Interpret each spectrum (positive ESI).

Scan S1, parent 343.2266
91.055 [403] = C7H7+;
93.070 [888] = C7H9+;
95.050 [617] = C6H7O+;
95.086 [915] = C7H11+;
105.070 [999] = C8H9+;
107.086 [619] = C8H11+;
145.101 [920] = C11H13+;
151.075 [537] = C9H11O2+;
163.112 [799] = C11H15O+;
343.227 [953] = C22H31O3+ (precursor)
-> Ion formula C22H31O3+; adduct and structure open. Collision energy 27.5.

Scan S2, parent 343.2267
91.055 [408] = C7H7+;
93.070 [790] = C7H9+;
95.050 [661] = C6H7O+;
95.086 [875] = C7H11+;
105.070 [942] = C8H9+;
107.086 [626] = C8H11+;
145.101 [999] = C11H13+;
151.075 [627] = C9H11O2+;
163.112 [722] = C11H15O+;
343.227 [920] = C22H31O3+ (precursor)
-> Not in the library, but it fragments like Tibolone (C#CC1(O)CCC2C3C(C)CC4=C(CCC(=O)C4)C3CCC21C) offset by +30.0106 = +CH2O. 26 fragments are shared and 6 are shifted. Likely C22H30O3, observed as [M+H]+. The scaffold is a hypothesis. Collision energy 27.5.

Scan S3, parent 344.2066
67.055 [279] = C5H7+;
69.034 [409] = C4H5O+;
81.071 [276] = C6H9+;
87.045 [624] = C4H7O2+;
88.040 [248] = C3H6NO2+;
91.055 [238] = C7H7+;
102.055 [374] = C4H8NO2+;
112.076 [895] = C6H10NO+;
140.071 [624] = C7H10NO2+;
344.207 [999] = C17H30NO6+ (precursor)
-> Ion formula C17H30NO6+; adduct and structure open. Collision energy 27.5.

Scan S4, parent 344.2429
67.055 [300] = C5H7+;
69.071 [392] = C5H9+;
79.055 [388] = C6H7+;
81.071 [280] = C6H9+;
91.055 [198] = C7H7+;
93.070 [195] = C7H9+;
97.065 [999] = C6H9O+;
105.070 [177] = C8H9+;
107.086 [172] = C8H11+;
115.076 [226] = C6H11O2+
-> Ion C18H34NO5+, likely [M+NH4]+ of C18H30O5; structure open. Collision energy 27.5.

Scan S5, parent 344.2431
67.055 [369] = C5H7+;
70.066 [281];
79.055 [336] = C6H7+;
81.070 [354] = C6H9+;
93.071 [404] = C7H9+;
95.086 [367] = C7H11+;
107.049 [306] = C7H7O+;
163.112 [583] = C11H15O+;
273.185 [999] = C18H25O2+ (H9NO3 lost);
291.195 [568]
-> Ion formula C18H34NO5+; adduct and structure open. Collision energy 27.5.

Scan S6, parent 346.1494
85.029 [341] = C4H5O2+;
95.050 [229] = C6H7O+;
107.050 [999] = C7H7O+;
111.044 [380] = C6H7O2+;
120.081 [267] = C8H10N+;
123.044 [278] = C7H7O2+;
125.060 [451] = C7H9O2+;
136.076 [377] = C8H10NO+;
166.086 [746] = C9H12NO2+;
184.097 [476] = C9H14NO3+
-> Ion formula C15H24NO8+; adduct and structure open. Collision energy 27.5.

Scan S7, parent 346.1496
72.082 [360] = C4H10N+;
85.029 [239] = C4H5O2+;
86.097 [282] = C5H12N+;
107.050 [999] = C7H7O+;
120.081 [259] = C8H10N+;
125.060 [306] = C7H9O2+;
136.076 [202] = C8H10NO+;
148.076 [313] = C9H10NO+;
166.087 [374] = C9H12NO2+;
184.097 [318] = C9H14NO3+
-> Ion formula C15H24NO8+; adduct and structure open. Collision energy 27.5.

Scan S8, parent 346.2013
91.055 [98] = C7H7+;
93.070 [130] = C7H9+;
95.050 [39];
103.055 [94] = C8H7+;
107.049 [90];
110.060 [120];
121.065 [999] = C8H9O+;
208.133 [263] = C12H18NO2+;
226.144 [141] = C12H20NO3+;
346.201 [330] = C20H28NO4+ (precursor)
-> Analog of FA 8:3 amide of tyramine; mass difference +88.0524, +C4H8O2. 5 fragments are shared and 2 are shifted. Ion C20H28NO4+, neutral C20H27NO4. The scaffold is a hypothesis. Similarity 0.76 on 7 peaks. Collision energy 27.5.

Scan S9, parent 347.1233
92.050 [127] = C6H6N+;
138.055 [140] = C7H8NO2+;
164.071 [86] = C9H10NO2+;
166.050 [101] = C8H8NO3+;
198.092 [93] = C13H12NO+;
226.087 [168] = C14H12NO2+;
241.097 [263] = C14H13N2O2+;
287.102 [156];
301.118 [180] = C16H17N2O4+ (CH2O2 lost);
347.124 [999] = C17H19N2O6+ (precursor)
-> Ion C17H19N2O6+, likely [M+H]+ of C17H18N2O6; structure open. Collision energy 27.5.

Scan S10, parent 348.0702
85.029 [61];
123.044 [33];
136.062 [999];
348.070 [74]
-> Neutral formula C10H14N5O7P ([M+H]+); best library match adenosine 5'-monophosphate, SMILES Nc1ncnc2c1ncn2C1OC(COP(=O)(O)O)C(O)C1O. Could also be 3'-AMP (Nc1ncnc2c1ncn2C1OC(CO)C(OP(=O)(O)O)C1O). Collision energy 27.5.

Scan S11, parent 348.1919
68.050 [137] = C4H6N+;
70.066 [119] = C4H8N+;
80.050 [256] = C5H6N+;
94.066 [178] = C6H8N+;
95.061 [999] = C5H7N2+;
174.103 [374] = C10H12N3+;
268.181 [289] = C17H22N3+ (CH4O4 lost);
286.191 [446] = C17H24N3O+ (CH2O3 lost);
304.202 [985] = C17H26N3O2+ (CO2 lost);
348.191 [211] = C18H26N3O4+ (precursor)
-> Ion C18H26N3O4+; neutral C18H25N3O4, RDBE 8; structure open. Collision energy 27.5.

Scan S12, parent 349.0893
81.071 [142] = C6H9+;
84.045 [150];
87.027 [79];
91.055 [144] = C7H7+;
122.027 [111];
147.044 [101] = C9H7O2+;
185.042 [485] = C6H10NaO5+;
187.036 [999] = C9H8NaO3+;
202.089 [148];
349.089 [480] = C15H18NaO8+ (precursor)
-> Ion C15H18NaO8+, likely [M+Na]+ of C15H18O8; structure open. Collision energy 27.5.

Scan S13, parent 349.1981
67.055 [144] = C5H7+;
79.055 [148] = C6H7+;
81.071 [182] = C6H9+;
91.055 [161] = C7H7+;
93.070 [148] = C7H9+;
105.070 [174] = C8H9+;
119.086 [135] = C9H11+;
145.101 [149] = C11H13+;
159.117 [133] = C12H15+;
349.199 [999] = C18H30NaO5+ (precursor)
-> Ion C18H30NaO5+, likely [M+Na]+ of C18H30O5; structure open. Collision energy 27.5.

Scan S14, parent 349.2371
57.034 [714] = C3H5O+;
67.055 [578] = C5H7+;
79.055 [795] = C6H7+;
81.071 [667] = C6H9+;
91.055 [855] = C7H7+;
93.070 [734] = C7H9+;
95.086 [413] = C7H11+;
105.070 [622] = C8H9+;
119.086 [629] = C9H11+;
219.174 [999] = C15H23O+
-> Ion formula C21H33O4+; adduct and structure open. Collision energy 27.5.

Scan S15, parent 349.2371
55.055 [513] = C4H7+;
67.055 [668] = C5H7+;
79.055 [999] = C6H7+;
81.070 [609] = C6H9+;
91.055 [607] = C7H7+;
93.070 [664] = C7H9+;
105.070 [541] = C8H9+;
107.086 [605] = C8H11+;
149.096 [480] = C10H13O+;
275.201 [486] = C18H27O2+ (C3H6O2 lost)
-> Ion formula C21H33O4+; adduct and structure open. Collision energy 27.5.
Structure candidates for C21H34O5 [M+H-H2O]+, most likely first: CCC=CCC1C(=O)C=CC1CCCCCCCC(=O)OCC(O)CO, p=38%; other, p=62%

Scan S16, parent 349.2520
81.071 [646] = C6H9+;
91.055 [535] = C7H7+;
93.070 [794] = C7H9+;
105.070 [999] = C8H9+;
107.086 [631] = C8H11+;
119.086 [960] = C9H11+;
121.101 [792] = C9H13+;
131.085 [577] = C10H11+;
133.101 [623] = C10H13+;
145.101 [529] = C11H13+
-> Ion formula C25H33O+; adduct and structure open. Collision energy 27.5.
Structure candidates, most likely first: CC(C=O)=CC=CC=C(C)C=CC=C(C)C=CC1C(C)=CC(O)CC1(C)C as [M+H-H2O]+, p=9%; CC(C=O)=CC=CC=C(C)C=CC=C(C)C=CC1C(C)=CC=CC1(C)C as [M+H]+ (in silico), p=4%; CC(C)=CC=CC(C)=CC=CC(C)=CC=CC=C(C)C=CC=C(C)C=O as [M+H]+ (in silico), p=3%; other, p=84%

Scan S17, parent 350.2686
67.055 [430] = C5H7+;
69.071 [483] = C5H9+;
71.086 [450] = C5H11+;
79.055 [434] = C6H7+;
81.070 [544] = C6H9+;
88.113 [999] = C5H14N+;
93.070 [414] = C7H9+;
94.066 [455] = C6H8N+;
95.086 [436] = C7H11+;
350.271 [868] = C21H36NO3+ (precursor)
-> Ion formula C21H36NO3+; adduct and structure open. Collision energy 27.5.

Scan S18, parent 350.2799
70.066 [829] = C4H8N+;
72.082 [440] = C4H10N+;
108.081 [273] = C7H10N+;
110.097 [399] = C7H12N+;
127.123 [219] = C7H15N2+;
224.164 [179] = C13H22NO2+;
238.180 [532] = C14H24NO2+;
262.180 [347] = C16H24NO2+ (C4H12N2 lost);
281.222 [999] = C16H29N2O2+ (C4H7N lost);
350.280 [354] = C20H36N3O2+ (precursor)
-> Ion formula C20H36N3O2+; adduct and structure open. Collision energy 27.5.

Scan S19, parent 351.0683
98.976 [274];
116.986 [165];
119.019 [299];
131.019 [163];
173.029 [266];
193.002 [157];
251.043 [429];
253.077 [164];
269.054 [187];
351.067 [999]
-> No confident match or formula. Collision energy 27.5.

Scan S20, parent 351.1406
84.081 [999] = C5H10N+;
130.086 [58] = C6H12NO2+;
147.044 [59] = C9H7O2+;
187.025 [101] = C8H11OS2+;
205.035 [71] = C8H13O2S2+;
234.990 [84];
270.098 [292] = C13H20NOS2+ (CH7NO3 lost);
288.108 [79] = C13H22NO2S2+ (CH5NO2 lost);
333.130 [291] = C14H25N2O3S2+ (H2O lost);
351.140 [283] = C14H27N2O4S2+ (precursor)
-> Ion C14H27N2O4S2+, likely [M+H]+ of C14H26N2O4S2; structure open. Collision energy 27.5.

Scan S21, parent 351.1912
57.071 [186] = C4H9+;
84.045 [228] = C4H6NO+;
102.128 [500] = C6H16N+;
121.029 [999] = C7H5O2+;
168.138 [212] = C10H18NO+;
185.165 [234] = C10H21N2O+;
213.160 [201] = C11H21N2O2+;
214.144 [250] = C11H20NO3+;
231.170 [346] = C11H23N2O3+;
333.134 [143]
-> Ion C18H27N2O5+, likely [M+H]+ of C18H26N2O5; structure open. Collision energy 27.5.
Structure candidates for C18H26N2O5 [M+H]+, most likely first: CCCCCCNC(=O)CCC(NC(=O)c1ccc(O)cc1)C(=O)O (in silico), p=7%; CCCCCCNC(=O)CCC(NC(=O)c1ccccc1O)C(=O)O (in silico), p=4%; other, p=89%

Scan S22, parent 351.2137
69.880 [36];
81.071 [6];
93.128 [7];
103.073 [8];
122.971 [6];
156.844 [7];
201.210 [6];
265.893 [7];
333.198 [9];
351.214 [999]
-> Unknown. Collision energy 27.5.

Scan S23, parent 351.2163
67.055 [243] = C5H7+;
79.055 [234] = C6H7+;
81.071 [428] = C6H9+;
91.055 [177] = C7H7+;
93.070 [272] = C7H9+;
95.086 [190] = C7H11+;
119.086 [174] = C9H11+;
137.060 [999] = C8H9O2+;
259.206 [179] = C18H27O+ (C2H4O4 lost);
277.180 [296] = C17H25O3+ (C3H6O2 lost)
-> Ion formula C20H31O5+; adduct and structure open. Collision energy 27.5.

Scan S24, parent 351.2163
67.055 [243] = C5H7+;
79.055 [234] = C6H7+;
81.071 [428] = C6H9+;
91.055 [177] = C7H7+;
93.070 [272] = C7H9+;
95.086 [190] = C7H11+;
119.086 [174] = C9H11+;
137.060 [999] = C8H9O2+;
259.206 [179] = C18H27O+ (C2H4O4 lost);
277.180 [296] = C17H25O3+ (C3H6O2 lost)
-> Ion formula C20H31O5+; adduct and structure open. Collision energy 27.5.

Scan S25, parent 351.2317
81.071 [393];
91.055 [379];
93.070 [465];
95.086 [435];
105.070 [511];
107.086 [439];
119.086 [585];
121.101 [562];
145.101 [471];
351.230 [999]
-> Not annotated. Collision energy 27.5.

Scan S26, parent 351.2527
67.055 [643] = C5H7+;
79.055 [809] = C6H7+;
81.071 [678] = C6H9+;
91.055 [541] = C7H7+;
93.070 [999] = C7H9+;
105.070 [665] = C8H9+;
107.086 [611] = C8H11+;
135.117 [580] = C10H15+;
259.206 [927] = C18H27O+ (C3H8O3 lost);
351.255 [666] = C21H35O4+ (precursor)
-> Ion formula C21H35O4+; adduct and structure open. Collision energy 27.5.

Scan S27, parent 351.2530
67.055 [305] = C5H7+;
79.055 [390] = C6H7+;
81.071 [606] = C6H9+;
91.055 [287] = C7H7+;
93.070 [430] = C7H9+;
95.086 [287] = C7H11+;
105.070 [305] = C8H9+;
137.060 [999] = C8H9O2+;
259.206 [362] = C18H27O+ (C3H8O3 lost);
277.180 [284]
-> Ion formula C21H35O4+; adduct and structure open. Collision energy 27.5.

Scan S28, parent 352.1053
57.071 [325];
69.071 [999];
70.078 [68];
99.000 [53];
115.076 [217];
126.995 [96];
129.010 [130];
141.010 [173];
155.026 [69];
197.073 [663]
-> No confident match or formula. Collision energy 27.5.

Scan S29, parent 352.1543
65.039 [37];
107.049 [152] = C7H7O+;
111.044 [45] = C6H7O2+;
121.029 [999] = C7H5O2+;
246.113 [32];
352.154 [617] = C21H22NO4+ (precursor)
-> Ion formula C21H22NO4+; adduct and structure open. Collision energy 27.5.

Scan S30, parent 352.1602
69.034 [415] = C4H5O+;
69.071 [905] = C5H9+;
85.029 [999] = C4H5O2+;
87.008 [465] = C3H3O3+;
97.029 [620] = C5H5O2+;
105.019 [980] = C3H5O4+;
107.049 [427] = C7H7O+;
109.029 [287] = C6H5O2+;
127.039 [908] = C6H7O3+;
145.049 [585] = C6H9O4+
-> Ion C14H26NO9+, likely [M+NH4]+ of C14H22O9; structure open. Collision energy 27.5.
Structure candidates for C14H22O9 [M+NH4]+, most likely first: CC(C)=CCOC1OC(COC(=O)CC(=O)O)C(O)C(O)C1O (in silico), p=10%; C=CC(C)(C)OC1OC(COC(=O)CC(=O)O)C(O)C(O)C1O (in silico), p=4%; other, p=86%

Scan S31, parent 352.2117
91.055 [110] = C7H7+;
93.070 [148] = C7H9+;
103.055 [86] = C8H7+;
107.050 [165] = C7H7O+;
121.065 [999] = C8H9O+;
172.133 [115] = C9H18NO2+;
232.154 [72] = C11H22NO4+;
292.191 [200] = C17H26NO3+ (C2H4O2 lost);
334.201 [65];
352.212 [546] = C19H30NO5+ (precursor)
-> Ion C19H30NO5+, likely [M+H]+ of C19H29NO5; structure open. Collision energy 27.5.

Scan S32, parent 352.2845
67.055 [776] = C5H7+;
70.000 [477];
70.066 [666] = C4H8N+;
79.055 [669] = C6H7+;
81.070 [680] = C6H9+;
95.086 [538] = C7H11+;
126.128 [385] = C8H16N+;
212.164 [530] = C12H22NO2+;
252.196 [452] = C15H26NO2+;
352.284 [999] = C21H38NO3+ (precursor)
-> Ion formula C21H38NO3+; adduct and structure open. Collision energy 27.5.

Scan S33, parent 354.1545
60.045 [40] = C2H6NO+;
85.029 [61] = C4H5O2+;
107.049 [999] = C7H7O+;
114.055 [40] = C5H8NO2+;
123.044 [103] = C7H7O2+;
132.066 [140] = C5H10NO3+;
160.051 [79];
192.077 [191];
192.102 [47] = C11H14NO2+;
248.113 [438] = C10H18NO6+
-> Ion C17H24NO7+, likely [M+H]+ of C17H23NO7; structure open. Collision energy 27.5.
Structure candidates for C17H23NO7 [M+H]+, most likely first: CCOC(=O)CCN(CCC(=O)OCC(=O)O)Cc1ccccc1O (in silico), p=13%; other, p=87%

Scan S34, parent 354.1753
69.034 [375] = C4H5O+;
81.034 [234] = C5H5O+;
85.029 [999] = C4H5O2+;
87.008 [511] = C3H3O3+;
97.029 [330] = C5H5O2+;
105.019 [788] = C3H5O4+;
109.029 [275] = C6H5O2+;
127.039 [753] = C6H7O3+;
145.049 [299] = C6H9O4+;
231.050 [191]
-> Ion C14H28NO9+, likely [M+NH4]+ of C14H24O9; structure open. Likely class: Fatty Acyls. Collision energy 27.5.
Structure candidates for C14H24O9 [M+NH4]+, most likely first: CC(C)CCOC1OC(COC(=O)CC(=O)O)C(O)C(O)C1O (in silico), p=7%; CCCCCOC1OC(COC(=O)CC(=O)O)C(O)C(O)C1O (in silico), p=5%; other, p=88%

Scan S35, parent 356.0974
70.066 [49];
91.055 [128] = C7H7+;
95.061 [47];
95.086 [71] = C7H11+;
107.049 [89] = C7H7O+;
113.096 [92] = C7H13O+;
119.049 [244] = C8H7O+;
131.107 [139];
147.044 [999] = C9H7O2+;
177.113 [41]
-> Ion formula C15H18NO9+; adduct and structure open. Collision energy 27.5.

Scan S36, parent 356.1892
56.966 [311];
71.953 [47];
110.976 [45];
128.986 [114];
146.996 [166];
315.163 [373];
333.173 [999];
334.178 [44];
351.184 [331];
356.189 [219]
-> Not annotated. Collision energy 27.5.

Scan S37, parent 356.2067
72.082 [285] = C4H10N+;
86.097 [912] = C5H12N+;
147.080 [392] = C10H11O+;
151.075 [999] = C9H11O2+;
161.096 [210] = C11H13O+;
189.091 [220] = C12H13O2+;
207.102 [586] = C12H15O3+;
274.180 [306] = C17H24NO2+ (CH6O4 lost);
292.191 [450] = C17H26NO3+ (CH2O2 + H2O lost);
320.186 [679] = C18H26NO4+ (2 H2O lost)
-> Ion C18H30NO6+, likely [M+H]+ of C18H29NO6; structure open. Collision energy 27.5.

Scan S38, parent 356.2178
68.050 [57] = C4H6N+;
70.066 [70] = C4H8N+;
83.061 [185] = C4H7N2+;
95.061 [977] = C5H7N2+;
107.050 [99] = C7H7O+;
112.087 [181] = C5H10N3+;
113.071 [106] = C5H9N2O+;
147.044 [54] = C9H7O2+;
339.191 [131];
356.218 [999] = C17H30N3O5+ (precursor)
-> Ion C17H30N3O5+, likely [M+H]+ of C17H29N3O5; structure open. Collision energy 27.5.
Structure candidates for C17H29N3O5 [M+H]+, most likely first: O=C(CCCCCCCC(=O)OCC(O)CO)NCCc1cnc[nH]1 (in silico), p=7%; CCC(CO)(CO)COC(=O)CCCCC(=O)NCCc1cnc[nH]1 (in silico), p=4%; other, p=89%

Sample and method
Organism listed for the study: Cucurbita moschata
Mass spectrometer: Q Exactive
Data set: Reference metabolome of Cucurbita moschata, several tissues, redundant spectra removed
